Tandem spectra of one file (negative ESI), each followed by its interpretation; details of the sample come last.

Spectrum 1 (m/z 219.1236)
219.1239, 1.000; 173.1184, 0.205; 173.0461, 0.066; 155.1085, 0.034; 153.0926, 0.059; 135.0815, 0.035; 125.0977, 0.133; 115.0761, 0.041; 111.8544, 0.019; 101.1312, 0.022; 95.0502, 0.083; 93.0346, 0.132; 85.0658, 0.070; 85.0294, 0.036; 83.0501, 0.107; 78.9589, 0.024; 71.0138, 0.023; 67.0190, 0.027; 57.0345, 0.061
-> Assigned ions: 173.1184 C9H17O3-, 125.0977 C8H13O-, 93.0346 C6H5O-, 83.0501 C5H7O-. The ion is C10H19O5-. (p = 1.00). Eluted at 4.1 min. CE 60.

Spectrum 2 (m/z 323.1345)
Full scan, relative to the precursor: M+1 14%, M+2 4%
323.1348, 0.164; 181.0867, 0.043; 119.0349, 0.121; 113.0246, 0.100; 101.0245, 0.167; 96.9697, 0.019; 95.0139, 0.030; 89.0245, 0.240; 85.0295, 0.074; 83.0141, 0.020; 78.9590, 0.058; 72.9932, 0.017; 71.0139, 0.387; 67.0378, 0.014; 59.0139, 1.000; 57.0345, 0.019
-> Peaks explained: 71.0139 C3H3O2-, 59.0139 C2H3O2-. The ion is C13H23O9-. (p = 1.00). Eluted at 4.2 min. CE 60.

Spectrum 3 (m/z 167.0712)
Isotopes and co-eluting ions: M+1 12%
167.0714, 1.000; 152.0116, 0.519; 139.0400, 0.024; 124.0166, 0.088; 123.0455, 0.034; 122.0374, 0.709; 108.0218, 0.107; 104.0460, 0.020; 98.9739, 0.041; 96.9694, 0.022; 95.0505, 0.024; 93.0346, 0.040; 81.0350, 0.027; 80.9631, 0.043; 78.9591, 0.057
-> Main product ions: 123.0455 C7H7O2-, 93.0346 C6H5O-. Likely formula C9H12O3 ([M-H]-, ion C9H11O3-). (p = 0.99). Eluted at 4.2 min. CE 60.
Candidates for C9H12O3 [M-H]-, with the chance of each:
0.48 4-(3-hydroxypropyl)benzene-1,2-diol, OCCCc1ccc(O)c(O)c1
0.52 not listed

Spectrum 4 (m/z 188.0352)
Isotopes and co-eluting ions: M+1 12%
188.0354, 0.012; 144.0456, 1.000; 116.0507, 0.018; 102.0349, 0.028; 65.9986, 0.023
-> Likely formula C10H7NO3 ([M-H]-, ion C10H6NO3-). (p = 0.99). Eluted at 4.3 min. CE 60.
Candidates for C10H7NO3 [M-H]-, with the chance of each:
0.32 Kynurenic acid, O=C(O)c1cc(=O)c2ccccc2[nH]1
0.14 5-phenyl-1,2-oxazole-4-carboxylic acid, O=C(O)c1cnoc1-c1ccccc1
0.05 5-phenyl-1,2-oxazole-3-carboxylic acid, O=C(O)c1cc(-c2ccccc2)on1
0.49 not listed

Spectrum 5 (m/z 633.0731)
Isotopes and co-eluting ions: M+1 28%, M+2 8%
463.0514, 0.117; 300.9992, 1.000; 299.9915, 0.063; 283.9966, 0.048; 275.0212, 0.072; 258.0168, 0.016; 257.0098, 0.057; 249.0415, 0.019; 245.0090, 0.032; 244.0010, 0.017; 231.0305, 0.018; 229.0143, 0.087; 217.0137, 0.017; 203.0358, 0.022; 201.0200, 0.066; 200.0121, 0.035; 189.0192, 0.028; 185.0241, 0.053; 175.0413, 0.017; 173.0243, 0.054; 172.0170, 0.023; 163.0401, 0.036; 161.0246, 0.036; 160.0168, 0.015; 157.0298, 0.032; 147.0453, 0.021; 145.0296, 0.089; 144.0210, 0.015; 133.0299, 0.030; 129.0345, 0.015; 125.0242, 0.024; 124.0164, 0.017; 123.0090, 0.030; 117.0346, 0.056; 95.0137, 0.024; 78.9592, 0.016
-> Fragments: 463.0514 C20H15O13-, 145.0296 C9H5O2-. Likely formula C27H22O18 ([M-H]-, ion C27H21O18-). Likely class: Tannins. (p = 0.96). Eluted at 4.1 min. CE 60.

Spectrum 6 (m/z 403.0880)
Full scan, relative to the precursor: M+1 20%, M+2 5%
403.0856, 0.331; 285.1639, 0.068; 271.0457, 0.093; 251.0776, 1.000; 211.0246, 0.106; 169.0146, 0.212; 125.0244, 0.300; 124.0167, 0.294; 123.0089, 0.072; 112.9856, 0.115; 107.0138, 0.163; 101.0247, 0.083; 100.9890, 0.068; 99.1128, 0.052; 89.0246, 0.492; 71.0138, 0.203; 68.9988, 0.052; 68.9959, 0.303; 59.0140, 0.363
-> Assigned ions: 251.0776 C9H15O8-, 89.0246 C3H5O3-, 59.0140 C2H3O2-. Likely formula C16H20O12 ([M-H]-, ion C16H19O12-). (p = 0.98). Eluted at 4.2 min. CE 60.
Candidates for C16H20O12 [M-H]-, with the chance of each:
0.12 CC(OC1OC(COC(=O)c2cc(O)c(O)c(O)c2)C(O)C(O)C1O)C(=O)O (in silico)
0.88 not listed

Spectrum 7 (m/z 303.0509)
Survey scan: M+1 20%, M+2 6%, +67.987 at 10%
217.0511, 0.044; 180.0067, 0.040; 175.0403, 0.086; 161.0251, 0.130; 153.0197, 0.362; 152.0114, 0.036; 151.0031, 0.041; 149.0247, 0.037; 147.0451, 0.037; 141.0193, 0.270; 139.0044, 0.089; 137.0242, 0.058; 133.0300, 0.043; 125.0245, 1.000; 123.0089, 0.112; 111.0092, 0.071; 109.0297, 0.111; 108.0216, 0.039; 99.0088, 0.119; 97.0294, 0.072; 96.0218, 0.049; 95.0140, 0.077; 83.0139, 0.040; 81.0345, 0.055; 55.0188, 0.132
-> Peaks explained: 153.0197 C7H5O4-, 125.0245 C6H5O3-. The ion is C15H11O7-. (p = 1.00). Eluted at 4.2 min. CE 60.

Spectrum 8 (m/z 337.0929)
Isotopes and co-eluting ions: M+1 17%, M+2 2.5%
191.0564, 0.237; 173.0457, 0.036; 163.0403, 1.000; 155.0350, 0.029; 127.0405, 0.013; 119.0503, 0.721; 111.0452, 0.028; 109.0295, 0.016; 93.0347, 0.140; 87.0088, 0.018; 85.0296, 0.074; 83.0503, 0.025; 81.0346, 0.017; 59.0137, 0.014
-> The precursor loses C9H6O2 (a coumaroyl unit) to 191.0564. Marker ions: 191.0564 quinate, 163.0403 coumarate. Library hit: 1,3,4-trihydroxy-5-[(E)-3-(4-hydroxyphenyl)prop-2-enoyl]oxycyclohexane-1-carboxylic acid; C16H18O8; [M-H]-; O=C(C=Cc1ccc(O)cc1)OC1CC(O)(C(=O)O)CC(O)C1O. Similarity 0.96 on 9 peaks. Eluted at 4.1 min. CE 60.

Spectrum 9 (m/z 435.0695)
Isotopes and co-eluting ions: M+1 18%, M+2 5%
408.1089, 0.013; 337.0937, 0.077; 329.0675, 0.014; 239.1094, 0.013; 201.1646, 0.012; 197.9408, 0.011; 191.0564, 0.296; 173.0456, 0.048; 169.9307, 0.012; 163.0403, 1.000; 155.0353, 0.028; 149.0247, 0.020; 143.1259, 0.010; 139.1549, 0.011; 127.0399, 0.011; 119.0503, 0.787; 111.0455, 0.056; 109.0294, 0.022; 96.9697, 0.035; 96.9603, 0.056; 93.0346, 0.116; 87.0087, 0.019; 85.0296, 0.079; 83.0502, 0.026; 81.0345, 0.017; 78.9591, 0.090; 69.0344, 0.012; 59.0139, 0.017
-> Fragment formulas: 191.0564 C7H11O6-, 163.0403 C9H7O3-, 119.0503 C8H7O-. Best formula C16H21O12P as [M-H]-; not identified further. Eluted at 4.1 min. CE 60.

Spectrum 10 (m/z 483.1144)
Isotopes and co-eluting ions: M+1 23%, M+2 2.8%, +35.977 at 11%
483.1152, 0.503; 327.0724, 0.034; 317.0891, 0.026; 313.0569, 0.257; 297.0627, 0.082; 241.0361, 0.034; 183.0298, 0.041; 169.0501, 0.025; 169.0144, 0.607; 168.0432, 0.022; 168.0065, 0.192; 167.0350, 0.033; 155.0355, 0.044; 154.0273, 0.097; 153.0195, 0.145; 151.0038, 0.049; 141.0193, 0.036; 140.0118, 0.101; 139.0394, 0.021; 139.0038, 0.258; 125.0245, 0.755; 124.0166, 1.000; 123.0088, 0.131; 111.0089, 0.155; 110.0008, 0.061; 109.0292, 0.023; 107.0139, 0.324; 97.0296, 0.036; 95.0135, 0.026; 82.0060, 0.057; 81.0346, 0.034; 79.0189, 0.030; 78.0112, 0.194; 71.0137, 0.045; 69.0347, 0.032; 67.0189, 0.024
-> The ion is C21H23O13-. Likely class: Organooxygen compounds. (p = 1.00). Eluted at 4.2 min. CE 60.

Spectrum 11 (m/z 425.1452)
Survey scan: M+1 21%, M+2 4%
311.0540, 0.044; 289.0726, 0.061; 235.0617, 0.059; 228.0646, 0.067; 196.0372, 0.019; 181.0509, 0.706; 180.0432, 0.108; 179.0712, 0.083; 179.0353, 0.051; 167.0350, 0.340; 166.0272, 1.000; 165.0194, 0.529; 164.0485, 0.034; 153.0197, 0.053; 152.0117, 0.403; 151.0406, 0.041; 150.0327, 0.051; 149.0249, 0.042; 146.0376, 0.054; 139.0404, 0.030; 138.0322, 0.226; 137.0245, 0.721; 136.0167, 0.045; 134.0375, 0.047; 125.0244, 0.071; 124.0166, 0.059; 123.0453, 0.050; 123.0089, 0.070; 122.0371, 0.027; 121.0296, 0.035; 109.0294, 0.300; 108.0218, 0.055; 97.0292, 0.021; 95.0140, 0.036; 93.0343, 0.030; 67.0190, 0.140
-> Fragments: 181.0509 C9H9O4-, 167.0350 C8H7O4-, 165.0194 C8H5O4-, 137.0245 C7H5O3-. The ion is C20H25O10-. (p = 0.99). Eluted at 4.1 min. CE 60.

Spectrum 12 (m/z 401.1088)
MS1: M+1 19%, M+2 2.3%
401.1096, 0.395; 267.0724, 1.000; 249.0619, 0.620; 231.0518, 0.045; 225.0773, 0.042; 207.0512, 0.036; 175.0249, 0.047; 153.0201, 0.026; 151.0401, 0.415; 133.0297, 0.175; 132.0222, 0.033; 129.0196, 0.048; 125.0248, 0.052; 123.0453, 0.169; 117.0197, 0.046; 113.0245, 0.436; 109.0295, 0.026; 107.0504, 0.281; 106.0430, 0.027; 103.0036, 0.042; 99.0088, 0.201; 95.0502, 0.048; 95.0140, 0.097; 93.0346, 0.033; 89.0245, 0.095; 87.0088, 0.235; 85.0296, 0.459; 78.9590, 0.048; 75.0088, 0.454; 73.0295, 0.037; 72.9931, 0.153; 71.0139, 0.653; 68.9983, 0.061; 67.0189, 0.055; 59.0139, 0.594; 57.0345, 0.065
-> Assigned ions: 249.0619 C9H13O8-, 85.0296 C4H5O2-, 71.0139 C3H3O2-, 59.0139 C2H3O2-. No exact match. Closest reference: 6-(3-benzoyloxy-2-hydroxypropoxy)-3,4,5-trihydroxyoxane-2-carboxylic acid, O=C(OCC(O)COC1OC(C(=O)O)C(O)C(O)C1O)c1ccccc1 ([M-H]- 371.0984), shifted by +30.0106 (+CH2O). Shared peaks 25, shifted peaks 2. Ion C17H21O11-, neutral C17H22O11. Treat the relationship as a lead only. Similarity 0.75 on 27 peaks. Eluted at 4.2 min. CE 60.

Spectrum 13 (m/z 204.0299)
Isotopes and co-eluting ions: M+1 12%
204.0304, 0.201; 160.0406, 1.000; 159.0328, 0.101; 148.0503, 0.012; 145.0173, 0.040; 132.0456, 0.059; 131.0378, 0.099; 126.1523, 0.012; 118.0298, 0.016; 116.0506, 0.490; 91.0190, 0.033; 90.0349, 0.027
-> Peaks explained: 160.0406 C9H6NO2-, 132.0456 C8H6NO-, 116.0506 C8H6N-. Likely formula C10H7NO4 ([M-H]-, ion C10H6NO4-). (p = 1.00). Eluted at 4.1 min. CE 60.

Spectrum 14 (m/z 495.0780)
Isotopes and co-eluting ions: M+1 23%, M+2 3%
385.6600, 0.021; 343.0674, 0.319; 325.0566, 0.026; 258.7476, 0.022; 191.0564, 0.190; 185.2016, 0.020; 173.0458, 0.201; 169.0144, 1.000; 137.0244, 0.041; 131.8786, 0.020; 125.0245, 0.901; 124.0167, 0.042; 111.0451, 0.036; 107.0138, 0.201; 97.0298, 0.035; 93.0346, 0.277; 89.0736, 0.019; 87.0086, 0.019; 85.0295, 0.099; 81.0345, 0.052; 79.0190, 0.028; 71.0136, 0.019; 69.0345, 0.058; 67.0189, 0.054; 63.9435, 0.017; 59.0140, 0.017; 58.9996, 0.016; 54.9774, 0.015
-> Fragments: 191.0564 C7H11O6-, 173.0458 C7H9O5-, 169.0144 C7H5O5-, 125.0245 C6H5O3-, 93.0346 C6H5O-, 85.0295 C4H5O2-. C21H20O14, seen as [M-H]-. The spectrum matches 3,4-di-O-galloylquinic acid, O=C(OC1CC(O)(C(=O)O)CC(O)C1OC(=O)c1cc(O)c(O)c(O)c1)c1cc(O)c(O)c(O)c1 (MSI level 2). Isomers are not excluded. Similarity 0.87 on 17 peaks. Eluted at 4.1 min. CE 60.

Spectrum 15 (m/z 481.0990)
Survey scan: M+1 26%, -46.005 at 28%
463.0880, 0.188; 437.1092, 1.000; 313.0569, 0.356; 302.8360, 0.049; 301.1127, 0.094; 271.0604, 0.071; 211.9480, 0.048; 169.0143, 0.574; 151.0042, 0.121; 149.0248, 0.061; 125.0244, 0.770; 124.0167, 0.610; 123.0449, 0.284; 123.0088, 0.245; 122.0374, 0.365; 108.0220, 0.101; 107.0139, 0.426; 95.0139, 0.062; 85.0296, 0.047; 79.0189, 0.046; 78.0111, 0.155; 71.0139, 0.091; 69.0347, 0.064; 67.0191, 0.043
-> Assigned ions: 437.1092 C20H21O11-, 313.0569 C13H13O9-, 169.0143 C7H5O5-, 125.0244 C6H5O3-. The ion is C21H21O13-. (p = 0.98). Eluted at 4.2 min. CE 60.

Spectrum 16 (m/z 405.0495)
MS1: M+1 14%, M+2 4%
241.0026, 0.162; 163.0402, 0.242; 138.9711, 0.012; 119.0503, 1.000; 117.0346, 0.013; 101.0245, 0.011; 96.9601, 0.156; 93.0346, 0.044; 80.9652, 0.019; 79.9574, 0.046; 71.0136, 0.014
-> Peaks explained: 163.0402 C9H7O3-, 119.0503 C8H7O-. Likely formula C15H18O11S ([M-H]-, ion C15H17O11S-). (p = 0.99). Eluted at 4.1 min. CE 60.
Candidates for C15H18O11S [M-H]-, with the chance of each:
0.06 O=C(O)C=Cc1ccc(OC2OC(CO)C(O)C(O)C2OS(=O)(=O)O)cc1 (in silico)
0.06 O=C(O)C=Cc1ccccc1OC1OC(CO)C(O)C(O)C1OS(=O)(=O)O (in silico)
0.05 O=C(C=Cc1ccc(O)cc1)OC1OC(CO)C(O)C(O)C1OS(=O)(=O)O
0.83 not listed

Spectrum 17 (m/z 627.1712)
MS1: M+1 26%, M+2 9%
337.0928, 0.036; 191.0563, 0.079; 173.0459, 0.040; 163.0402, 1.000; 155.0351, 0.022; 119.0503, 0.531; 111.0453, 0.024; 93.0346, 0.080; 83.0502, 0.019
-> Fragment formulas: 163.0402 C9H7O3-, 119.0503 C8H7O-. Tentative composition C31H31O14-. (p = 0.78). Eluted at 4.1 min. CE 60.

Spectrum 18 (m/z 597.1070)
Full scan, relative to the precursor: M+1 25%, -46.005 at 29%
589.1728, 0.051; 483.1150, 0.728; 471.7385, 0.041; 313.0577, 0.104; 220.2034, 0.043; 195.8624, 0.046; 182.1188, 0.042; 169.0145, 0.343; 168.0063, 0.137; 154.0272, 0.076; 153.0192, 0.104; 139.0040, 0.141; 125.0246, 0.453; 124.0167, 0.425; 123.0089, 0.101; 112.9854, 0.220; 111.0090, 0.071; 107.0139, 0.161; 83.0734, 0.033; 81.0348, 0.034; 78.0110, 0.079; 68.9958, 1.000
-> The ion is C23H24F3O15-. Another ion of the same compound would help confirm this. (p = 0.98). Eluted at 4.3 min. CE 60.

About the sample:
Species: Quercus ilex
Mass spectrometer: Thermo Q Exactive Orbitrap
Study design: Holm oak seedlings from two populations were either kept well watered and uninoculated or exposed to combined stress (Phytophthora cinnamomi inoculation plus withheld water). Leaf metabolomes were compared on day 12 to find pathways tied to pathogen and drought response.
Time: day 12
Treatment: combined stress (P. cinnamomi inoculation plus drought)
Material: leaf
Method: negative mode
Run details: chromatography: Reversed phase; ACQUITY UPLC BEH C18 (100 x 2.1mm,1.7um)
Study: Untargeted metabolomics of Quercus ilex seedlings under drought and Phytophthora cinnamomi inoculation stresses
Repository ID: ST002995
